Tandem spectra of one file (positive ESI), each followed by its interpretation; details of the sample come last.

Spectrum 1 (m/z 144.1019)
75.0291 (5), 98.0971 (100, C6H12N+ (loss of CH2O2)), 99.0702 (10), 101.9920 (7), 125.0463 (5), 127.0807 (9)
ID: The ion is C7H14NO2+. Class: Carboxylic acids and derivatives. Observed at 530 s. CE 35.

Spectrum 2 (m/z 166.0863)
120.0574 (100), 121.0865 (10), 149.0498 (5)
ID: The ion is C9H12NO2+. Observed at 887 s. CE 35.
Structure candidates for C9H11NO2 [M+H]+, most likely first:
  1-(4-methoxyphenyl)-N-methylmethanimine oxide, COc1ccc(C=[N+](C)[O-])cc1: 0.18
  1-methoxy-2-methyl-4-(nitrosomethyl)benzene, COc1ccc(CN=O)cc1C: 0.05
  none of these: 0.77

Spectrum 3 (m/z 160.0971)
70.0377 (17), 114.0543 (100, C5H8NO2+ (loss of C2H6O)), 142.0570 (29)
ID: The ion is C7H14NO3+. Observed at 401 s. CE 35.

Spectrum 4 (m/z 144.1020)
98.0973 (100, C6H12N+ (loss of CH2O2)), 99.0835 (8)
ID: The ion is C7H14NO2+. Observed at 459 s. CE 35.

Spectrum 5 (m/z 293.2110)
257.1889 (5, C18H25O+ (loss of 2 H2O)), 275.2014 (100, C18H27O2+ (loss of H2O)), 276.2598 (5)
ID: The ion is C18H29O3+. Class: Fatty Acyls. Observed at 1801 s. CE 35.

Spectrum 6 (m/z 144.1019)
75.0088 (4), 98.0599 (100, C5H8NO+ (loss of C2H6O)), 99.0551 (10), 101.9924 (7), 124.9672 (4), 127.0995 (11)
ID: The ion is C7H14NO2+. Observed at 534 s. CE 35.

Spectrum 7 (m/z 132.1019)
87.0794 (100, C5H11O+ (loss of CH3NO)), 105.0610 (10)
ID: The ion is C6H14NO2+. Observed at 711 s. CE 35.

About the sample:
Listed for the study as a whole: Jatropha curcas, blank sample
Acquired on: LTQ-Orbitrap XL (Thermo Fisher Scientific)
Run details: organism: Jatropha curcas; tissue: fruit; isolate: KDRI2022_SE15_JC0001
Title: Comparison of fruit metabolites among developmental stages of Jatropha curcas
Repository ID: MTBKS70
